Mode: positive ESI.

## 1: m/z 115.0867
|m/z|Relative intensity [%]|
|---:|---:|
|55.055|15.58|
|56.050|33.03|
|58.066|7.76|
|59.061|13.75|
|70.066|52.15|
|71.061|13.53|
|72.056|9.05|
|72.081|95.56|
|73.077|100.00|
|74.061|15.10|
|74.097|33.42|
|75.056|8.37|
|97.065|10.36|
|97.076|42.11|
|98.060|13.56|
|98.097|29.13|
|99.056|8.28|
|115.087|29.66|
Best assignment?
Fragment formulas: 97.076 C5H9N2+, 73.077 C3H9N2+, 72.081 C4H10N+, 70.066 C4H8N+, 56.050 C3H6N+, 55.055 C4H7+. Likely formula C5H10N2O ([M+H]+, ion C5H11N2O+). (p = 0.93). Eluted at 7.3 min.

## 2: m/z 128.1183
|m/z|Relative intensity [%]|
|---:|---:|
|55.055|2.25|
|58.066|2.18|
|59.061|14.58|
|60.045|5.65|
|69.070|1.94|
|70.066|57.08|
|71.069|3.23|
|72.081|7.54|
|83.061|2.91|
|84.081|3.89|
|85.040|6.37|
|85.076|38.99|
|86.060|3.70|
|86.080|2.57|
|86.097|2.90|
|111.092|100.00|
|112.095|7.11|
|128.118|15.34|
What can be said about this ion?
Assigned ions: 111.092 C6H11N2+, 85.076 C4H9N2+, 72.081 C4H10N+, 70.066 C4H8N+, 59.061 C2H7N2+. Ion formula C6H14N3+; adduct and structure open. (p = 1.00). Eluted at 7.1 min.
Structure candidates for C6H13N3 [M+H]+, most likely first: 2-(2-methyl-4,5-dihydroimidazol-1-yl)ethanamine, CC1=NCCN1CCN (10%) | none of these (90%)

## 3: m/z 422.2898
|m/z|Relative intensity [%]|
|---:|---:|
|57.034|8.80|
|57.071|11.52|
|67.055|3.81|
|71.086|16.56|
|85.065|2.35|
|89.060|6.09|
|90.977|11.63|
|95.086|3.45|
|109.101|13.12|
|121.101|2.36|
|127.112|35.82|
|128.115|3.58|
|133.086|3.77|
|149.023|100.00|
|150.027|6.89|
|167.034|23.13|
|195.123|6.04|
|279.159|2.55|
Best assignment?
Likely formula C24H36O5 ([M+NH4]+, ion C24H40NO5+). Likely class: Benzene and substituted derivatives. (p = 0.96). Eluted at 6.8 min.

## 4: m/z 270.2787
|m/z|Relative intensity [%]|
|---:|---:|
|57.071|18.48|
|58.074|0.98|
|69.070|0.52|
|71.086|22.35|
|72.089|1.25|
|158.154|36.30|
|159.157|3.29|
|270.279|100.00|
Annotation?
Peaks explained: 158.154 C9H20NO+, 71.086 C5H11+, 57.071 C4H9+. Likely formula C17H35NO ([M+H]+, ion C17H36NO+). (p = 0.97). Eluted at 6.6 min.
Structure candidates for C17H35NO [M+H]+, most likely first: N,N-bis(2-ethylhexyl)formamide, CCCCC(CC)CN(C=O)CC(CC)CCCC (28%) | N,N-dioctylformamide, CCCCCCCCN(C=O)CCCCCCCC (6%) | N-octylnonanamide, CCCCCCCCNC(=O)CCCCCCCC (4%) | none of these (62%)

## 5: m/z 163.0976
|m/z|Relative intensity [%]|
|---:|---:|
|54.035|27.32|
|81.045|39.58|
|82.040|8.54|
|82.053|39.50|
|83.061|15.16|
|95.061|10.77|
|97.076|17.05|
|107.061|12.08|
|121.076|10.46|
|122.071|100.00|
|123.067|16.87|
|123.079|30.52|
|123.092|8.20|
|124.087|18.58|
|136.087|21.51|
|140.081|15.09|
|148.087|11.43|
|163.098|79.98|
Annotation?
Assigned ions: 136.087 C7H10N3+, 122.071 C6H8N3+, 81.045 C4H5N2+, 54.035 C3H4N+. Ion formula C8H11N4+; adduct and structure open. (p = 1.00). Eluted at 7.3 min.

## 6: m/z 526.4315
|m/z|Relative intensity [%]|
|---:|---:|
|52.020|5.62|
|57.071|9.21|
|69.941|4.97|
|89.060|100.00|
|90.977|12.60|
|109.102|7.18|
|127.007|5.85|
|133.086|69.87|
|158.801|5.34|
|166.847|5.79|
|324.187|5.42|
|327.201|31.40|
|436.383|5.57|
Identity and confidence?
Peaks explained: 109.102 C8H13+, 57.071 C4H9+. Likely formula C27H56O8 ([M+NH4]+, ion C27H60NO8+). (p = 0.94). Eluted at 6.4 min.
Structure candidates for C27H56O8 [M+NH4]+, most likely first: CCCCCCCCCCCCCOCCOCCOCCOCCOCCOCCOCCO (19%) | CCCCCCCCCCCC(C)OCCOCCOCCOCCOCCOCCOCCO (in silico) (10%) | none of these (71%)

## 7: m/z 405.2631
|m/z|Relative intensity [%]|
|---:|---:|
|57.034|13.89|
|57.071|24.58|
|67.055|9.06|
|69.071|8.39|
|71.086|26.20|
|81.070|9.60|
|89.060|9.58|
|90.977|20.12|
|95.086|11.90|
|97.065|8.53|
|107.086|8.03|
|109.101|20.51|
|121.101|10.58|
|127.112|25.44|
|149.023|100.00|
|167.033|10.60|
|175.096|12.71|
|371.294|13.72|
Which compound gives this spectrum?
Main product ions: 149.023 C8H5O3+, 71.086 C5H11+. Likely formula C24H36O5 ([M+H]+, ion C24H37O5+). (p = 0.92). Eluted at 6.8 min.

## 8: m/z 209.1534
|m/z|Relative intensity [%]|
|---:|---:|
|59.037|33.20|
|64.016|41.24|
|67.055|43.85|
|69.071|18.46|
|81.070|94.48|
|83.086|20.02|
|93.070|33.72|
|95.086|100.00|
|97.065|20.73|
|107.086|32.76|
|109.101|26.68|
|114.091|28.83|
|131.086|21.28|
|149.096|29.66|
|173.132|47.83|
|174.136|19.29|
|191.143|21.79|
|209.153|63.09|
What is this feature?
Ion formula C13H21O2+; adduct and structure open. (p = 1.00). Eluted at 6.9 min.

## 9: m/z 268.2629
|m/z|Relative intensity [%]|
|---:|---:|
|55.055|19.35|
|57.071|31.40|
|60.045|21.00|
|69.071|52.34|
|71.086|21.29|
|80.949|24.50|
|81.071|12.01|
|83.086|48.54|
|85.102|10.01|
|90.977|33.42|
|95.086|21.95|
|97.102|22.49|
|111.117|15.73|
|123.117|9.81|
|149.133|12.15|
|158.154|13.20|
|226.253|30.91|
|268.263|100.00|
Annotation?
Ion formula C17H34NO+; adduct and structure open. (p = 1.00). Eluted at 6.9 min.

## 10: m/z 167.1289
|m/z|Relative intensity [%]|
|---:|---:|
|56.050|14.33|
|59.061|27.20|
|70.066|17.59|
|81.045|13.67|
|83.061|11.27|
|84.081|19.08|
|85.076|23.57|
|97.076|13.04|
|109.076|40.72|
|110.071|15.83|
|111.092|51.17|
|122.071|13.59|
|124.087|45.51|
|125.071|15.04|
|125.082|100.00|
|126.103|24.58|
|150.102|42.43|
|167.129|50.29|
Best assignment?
Ion formula C8H15N4+; adduct and structure open. (p = 0.99). Eluted at 7.3 min.

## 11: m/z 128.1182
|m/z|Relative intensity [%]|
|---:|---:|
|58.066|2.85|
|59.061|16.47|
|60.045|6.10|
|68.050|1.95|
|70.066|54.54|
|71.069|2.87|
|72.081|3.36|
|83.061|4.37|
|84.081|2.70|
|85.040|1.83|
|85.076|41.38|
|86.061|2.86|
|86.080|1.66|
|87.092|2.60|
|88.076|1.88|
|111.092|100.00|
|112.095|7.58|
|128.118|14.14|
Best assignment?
Ion formula C6H14N3+; adduct and structure open. (p = 1.00). Eluted at 7.2 min.
Structure candidates for C6H13N3 [M+H]+, most likely first: 2-(2-methyl-4,5-dihydroimidazol-1-yl)ethanamine, CC1=NCCN1CCN (10%) | none of these (90%)

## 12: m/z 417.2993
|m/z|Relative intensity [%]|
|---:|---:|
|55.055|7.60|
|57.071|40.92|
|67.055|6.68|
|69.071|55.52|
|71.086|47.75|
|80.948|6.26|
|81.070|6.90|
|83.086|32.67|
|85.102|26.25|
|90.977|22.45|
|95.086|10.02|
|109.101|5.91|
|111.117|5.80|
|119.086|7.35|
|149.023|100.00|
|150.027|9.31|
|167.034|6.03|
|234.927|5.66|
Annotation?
Fragment formulas: 149.023 C8H5O3+, 71.086 C5H11+, 69.071 C5H9+. Tentative composition C26H41O4+. (p = 0.57). Eluted at 6.8 min.

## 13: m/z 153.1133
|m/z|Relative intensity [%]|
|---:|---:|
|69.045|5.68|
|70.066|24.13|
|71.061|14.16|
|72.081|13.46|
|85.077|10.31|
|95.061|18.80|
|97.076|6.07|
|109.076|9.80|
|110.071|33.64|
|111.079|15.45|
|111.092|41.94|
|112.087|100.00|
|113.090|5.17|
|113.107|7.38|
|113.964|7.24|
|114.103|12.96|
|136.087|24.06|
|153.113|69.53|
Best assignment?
Ion formula C7H13N4+; adduct and structure open. (p = 1.00). Eluted at 7.1 min.

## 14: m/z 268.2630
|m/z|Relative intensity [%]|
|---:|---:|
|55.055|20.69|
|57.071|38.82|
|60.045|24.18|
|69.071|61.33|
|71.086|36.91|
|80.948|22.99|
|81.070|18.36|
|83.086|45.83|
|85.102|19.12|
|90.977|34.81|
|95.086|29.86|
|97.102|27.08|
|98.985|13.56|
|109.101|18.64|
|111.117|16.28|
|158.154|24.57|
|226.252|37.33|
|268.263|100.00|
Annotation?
Peaks explained: 83.086 C6H11+, 69.071 C5H9+, 57.071 C4H9+. Ion formula C17H34NO+; adduct and structure open. (p = 1.00). Eluted at 6.7 min.
Structure candidates for C17H33NO [M+H]+, most likely first: N-[(E)-pentadec-2-enyl]acetamide, CCCCCCCCCCCCC=CCNC(C)=O (12%) | none of these (88%)

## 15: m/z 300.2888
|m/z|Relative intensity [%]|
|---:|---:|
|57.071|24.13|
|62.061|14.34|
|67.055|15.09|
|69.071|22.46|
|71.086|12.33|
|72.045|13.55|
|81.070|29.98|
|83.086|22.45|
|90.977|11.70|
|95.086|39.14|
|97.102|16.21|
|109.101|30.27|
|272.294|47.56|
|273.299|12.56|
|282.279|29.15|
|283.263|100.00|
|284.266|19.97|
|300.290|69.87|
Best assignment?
Fragments: 283.263 C18H35O2+, 109.101 C8H13+, 95.086 C7H11+, 81.070 C6H9+. Ion formula C18H38NO2+; adduct and structure open. (p = 1.00). Eluted at 6.3 min.

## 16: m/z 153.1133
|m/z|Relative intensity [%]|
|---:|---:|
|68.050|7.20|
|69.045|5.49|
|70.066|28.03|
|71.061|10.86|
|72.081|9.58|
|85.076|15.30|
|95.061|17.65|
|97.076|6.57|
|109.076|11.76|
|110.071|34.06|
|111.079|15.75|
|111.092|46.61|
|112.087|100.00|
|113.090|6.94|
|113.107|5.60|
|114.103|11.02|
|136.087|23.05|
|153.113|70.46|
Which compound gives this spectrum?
Fragments: 112.087 C5H10N3+, 111.092 C6H11N2+, 110.071 C5H8N3+. Ion formula C7H13N4+; adduct and structure open. (p = 1.00). Eluted at 7.3 min.

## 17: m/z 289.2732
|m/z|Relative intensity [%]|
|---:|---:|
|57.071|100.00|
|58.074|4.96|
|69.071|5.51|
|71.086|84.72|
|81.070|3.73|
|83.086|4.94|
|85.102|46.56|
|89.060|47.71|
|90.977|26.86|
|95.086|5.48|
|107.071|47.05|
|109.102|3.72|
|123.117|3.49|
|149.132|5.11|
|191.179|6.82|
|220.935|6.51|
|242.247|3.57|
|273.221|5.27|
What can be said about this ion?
Likely formula C17H36O3 ([M+H]+, ion C17H37O3+). Likely class: Organooxygen compounds. (p = 0.97). Eluted at 6.2 min.
Structure candidates for C17H36O3 [M+H]+, most likely first: 2-(2-tridecoxyethoxy)ethanol, CCCCCCCCCCCCCOCCOCCO (27%) | none of these (73%)

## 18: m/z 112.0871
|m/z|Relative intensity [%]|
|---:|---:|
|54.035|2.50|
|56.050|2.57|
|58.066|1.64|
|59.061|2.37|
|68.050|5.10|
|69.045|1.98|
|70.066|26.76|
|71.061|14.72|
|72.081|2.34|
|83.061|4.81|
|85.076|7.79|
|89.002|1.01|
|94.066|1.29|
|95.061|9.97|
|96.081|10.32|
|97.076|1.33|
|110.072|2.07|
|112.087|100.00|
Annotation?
Ion formula C5H10N3+; adduct and structure open. (p = 1.00). Eluted at 7.3 min.

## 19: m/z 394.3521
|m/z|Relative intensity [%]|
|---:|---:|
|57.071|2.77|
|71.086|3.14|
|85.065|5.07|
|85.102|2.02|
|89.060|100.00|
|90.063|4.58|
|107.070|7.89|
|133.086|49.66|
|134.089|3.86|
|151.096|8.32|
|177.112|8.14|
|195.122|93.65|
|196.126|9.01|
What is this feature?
Assigned ions: 195.122 C8H19O5+, 151.096 C6H15O4+, 107.070 C4H11O3+, 85.065 C5H9O+. Likely formula C21H44O5 ([M+NH4]+, ion C21H48NO5+). (p = 0.98). Eluted at 6.2 min.
Structure candidates for C21H44O5 [M+NH4]+, most likely first: 2-[2-[2-(2-tridecoxyethoxy)ethoxy]ethoxy]ethanol, CCCCCCCCCCCCCOCCOCCOCCOCCO (13%) | 2-[2-[2-(2-tridecan-7-yloxyethoxy)ethoxy]ethoxy]ethanol, CCCCCCC(CCCCCC)OCCOCCOCCOCCO (6%) | CCCCCCCCCCCC(C)OCCOCCOCCOCCO (in silico) (4%) | none of these (77%)

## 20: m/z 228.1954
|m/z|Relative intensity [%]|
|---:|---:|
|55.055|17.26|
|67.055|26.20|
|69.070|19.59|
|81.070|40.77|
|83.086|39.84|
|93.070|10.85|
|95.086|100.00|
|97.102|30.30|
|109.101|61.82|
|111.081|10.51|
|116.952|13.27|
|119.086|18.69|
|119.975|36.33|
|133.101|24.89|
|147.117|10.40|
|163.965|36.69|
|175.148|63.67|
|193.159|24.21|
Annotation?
Assigned ions: 175.148 C13H19+, 95.086 C7H11+. Ion formula C13H26NO2+; adduct and structure open. Likely class: Fatty Acyls. (p = 1.00). Eluted at 6.2 min.

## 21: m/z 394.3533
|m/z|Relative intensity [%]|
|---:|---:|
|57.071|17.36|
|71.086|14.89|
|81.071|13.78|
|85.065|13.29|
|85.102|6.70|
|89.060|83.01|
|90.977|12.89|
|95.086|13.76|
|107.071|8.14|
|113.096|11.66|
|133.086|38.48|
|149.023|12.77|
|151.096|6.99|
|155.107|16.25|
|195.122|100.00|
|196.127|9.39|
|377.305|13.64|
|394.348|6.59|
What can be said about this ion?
Likely formula C21H44O5 ([M+NH4]+, ion C21H48NO5+). Likely class: Organooxygen compounds. (p = 0.90). Eluted at 6.6 min.
Structure candidates for C21H44O5 [M+NH4]+, most likely first: 2-[2-[2-(2-tridecoxyethoxy)ethoxy]ethoxy]ethanol, CCCCCCCCCCCCCOCCOCCOCCOCCO (13%) | 2-[2-[2-(2-tridecan-7-yloxyethoxy)ethoxy]ethoxy]ethanol, CCCCCCC(CCCCCC)OCCOCCOCCOCCO (6%) | CCCCCCCCCCCC(C)OCCOCCOCCOCCO (in silico) (4%) | none of these (77%)

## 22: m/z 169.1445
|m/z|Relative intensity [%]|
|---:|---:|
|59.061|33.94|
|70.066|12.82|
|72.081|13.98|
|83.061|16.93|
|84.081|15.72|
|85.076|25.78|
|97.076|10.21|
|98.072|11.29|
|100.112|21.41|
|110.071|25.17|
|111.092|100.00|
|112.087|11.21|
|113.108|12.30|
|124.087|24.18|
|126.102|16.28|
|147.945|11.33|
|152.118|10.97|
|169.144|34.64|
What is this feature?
Main product ions: 111.092 C6H11N2+, 59.061 C2H7N2+. Ion formula C8H17N4+; adduct and structure open. (p = 0.99). Eluted at 7.3 min.

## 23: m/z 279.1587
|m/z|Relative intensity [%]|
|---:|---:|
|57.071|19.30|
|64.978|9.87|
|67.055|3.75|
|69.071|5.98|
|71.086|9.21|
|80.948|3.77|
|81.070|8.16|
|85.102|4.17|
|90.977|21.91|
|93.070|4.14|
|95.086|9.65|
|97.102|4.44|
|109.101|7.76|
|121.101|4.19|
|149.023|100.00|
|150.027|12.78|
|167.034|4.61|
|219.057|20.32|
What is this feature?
Likely formula C16H22O4 ([M+H]+, ion C16H23O4+). Likely class: Benzene and substituted derivatives. (p = 1.00). Eluted at 6.3 min.
Structure candidates for C16H22O4 [M+H]+, most likely first: Dibutyl phthalate, CCCCOC(=O)c1ccccc1C(=O)OCCCC (27%) | MEHP, CCCCC(CC)COC(=O)c1ccccc1C(=O)O (13%) | Diisobutyl phthalate, CC(C)COC(=O)c1ccccc1C(=O)OCC(C)C (9%) | Octyl hydrogen phthalate, CCCCCCCCOC(=O)c1ccccc1C(=O)O (7%) | none of these (44%)

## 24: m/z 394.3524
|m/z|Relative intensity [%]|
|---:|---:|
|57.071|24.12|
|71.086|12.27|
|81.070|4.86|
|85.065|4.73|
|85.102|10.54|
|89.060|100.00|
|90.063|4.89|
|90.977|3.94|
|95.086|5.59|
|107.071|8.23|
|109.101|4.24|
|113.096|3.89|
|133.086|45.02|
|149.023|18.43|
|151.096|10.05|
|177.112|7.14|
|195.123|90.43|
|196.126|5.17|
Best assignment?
Main product ions: 195.123 C8H19O5+, 151.096 C6H15O4+, 107.071 C4H11O3+, 85.102 C6H13+, 71.086 C5H11+, 57.071 C4H9+. Likely formula C21H44O5 ([M+NH4]+, ion C21H48NO5+). Likely class: Organooxygen compounds. (p = 0.95). Eluted at 6.4 min.
Structure candidates for C21H44O5 [M+NH4]+, most likely first: 2-[2-[2-(2-tridecoxyethoxy)ethoxy]ethoxy]ethanol, CCCCCCCCCCCCCOCCOCCOCCOCCO (13%) | 2-[2-[2-(2-tridecan-7-yloxyethoxy)ethoxy]ethoxy]ethanol, CCCCCCC(CCCCCC)OCCOCCOCCOCCO (6%) | CCCCCCCCCCCC(C)OCCOCCOCCOCCO (in silico) (4%) | none of these (77%)

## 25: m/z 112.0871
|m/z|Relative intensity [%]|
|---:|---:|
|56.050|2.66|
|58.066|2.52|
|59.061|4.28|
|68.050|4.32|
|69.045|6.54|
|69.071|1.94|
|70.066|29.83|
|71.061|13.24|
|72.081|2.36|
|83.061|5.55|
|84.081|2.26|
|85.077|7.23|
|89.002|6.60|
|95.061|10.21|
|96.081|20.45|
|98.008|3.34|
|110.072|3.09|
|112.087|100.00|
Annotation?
Ion formula C5H10N3+; adduct and structure open. (p = 1.00). Eluted at 7.1 min.

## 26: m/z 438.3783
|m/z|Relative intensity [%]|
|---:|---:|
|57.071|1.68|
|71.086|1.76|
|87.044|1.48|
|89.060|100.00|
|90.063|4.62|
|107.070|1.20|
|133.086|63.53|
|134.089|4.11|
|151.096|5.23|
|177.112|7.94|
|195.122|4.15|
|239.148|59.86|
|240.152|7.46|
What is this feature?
Likely formula C23H48O6 ([M+NH4]+, ion C23H52NO6+). Likely class: Organooxygen compounds. (p = 0.90). Eluted at 6.2 min.
Structure candidates for C23H48O6 [M+NH4]+, most likely first: 2-[2-[2-[2-(2-tridecoxyethoxy)ethoxy]ethoxy]ethoxy]ethanol, CCCCCCCCCCCCCOCCOCCOCCOCCOCCO (13%) | CCCCCCCCCCCC(C)OCCOCCOCCOCCOCCO (in silico) (8%) | CCCCCCCC(CCCCC)OCCOCCOCCOCCOCCO (3%) | none of these (76%)

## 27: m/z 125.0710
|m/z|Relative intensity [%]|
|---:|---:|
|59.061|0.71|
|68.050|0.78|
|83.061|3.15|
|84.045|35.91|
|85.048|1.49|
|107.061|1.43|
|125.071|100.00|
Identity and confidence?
Ion formula C6H9N2O+; adduct and structure open. (p = 1.00). Eluted at 7.0 min.

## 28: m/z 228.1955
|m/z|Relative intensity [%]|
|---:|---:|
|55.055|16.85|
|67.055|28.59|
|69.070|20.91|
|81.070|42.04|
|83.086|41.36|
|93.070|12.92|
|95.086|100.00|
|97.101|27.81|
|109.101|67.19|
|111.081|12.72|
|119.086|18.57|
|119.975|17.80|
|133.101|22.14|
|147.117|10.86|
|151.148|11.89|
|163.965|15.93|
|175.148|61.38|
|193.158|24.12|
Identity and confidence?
Peaks explained: 175.148 C13H19+, 109.101 C8H13+, 95.086 C7H11+, 83.086 C6H11+, 81.070 C6H9+, 67.055 C5H7+. Ion formula C13H26NO2+; adduct and structure open. (p = 1.00). Eluted at 6.8 min.

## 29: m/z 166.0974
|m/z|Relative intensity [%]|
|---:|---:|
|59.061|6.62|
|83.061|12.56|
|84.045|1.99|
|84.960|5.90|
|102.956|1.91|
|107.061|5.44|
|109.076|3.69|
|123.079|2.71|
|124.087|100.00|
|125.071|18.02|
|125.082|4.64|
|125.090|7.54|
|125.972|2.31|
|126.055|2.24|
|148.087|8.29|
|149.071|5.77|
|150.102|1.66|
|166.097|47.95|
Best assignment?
Fragments: 149.071 C8H9N2O+, 148.087 C8H10N3+, 125.071 C6H9N2O+, 124.087 C6H10N3+, 83.061 C4H7N2+, 59.061 C2H7N2+. Likely formula C8H11N3O ([M+H]+, ion C8H12N3O+). (p = 0.88). Eluted at 7.0 min.
Structure candidates for C8H11N3O [M+H]+, most likely first: N-(2,5-dimethylpyrimidin-4-yl)acetamide, CC(=O)Nc1nc(C)ncc1C (in silico) (9%) | CC(=O)Nc1cnc(C)nc1C (in silico) (4%) | CC(=O)Nc1nc(C)cnc1C (in silico) (4%) | none of these (83%)

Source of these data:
MS platform: Q Exactive
Study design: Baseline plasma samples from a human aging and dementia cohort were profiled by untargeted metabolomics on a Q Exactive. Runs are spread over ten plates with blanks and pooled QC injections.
Run type: blank
Data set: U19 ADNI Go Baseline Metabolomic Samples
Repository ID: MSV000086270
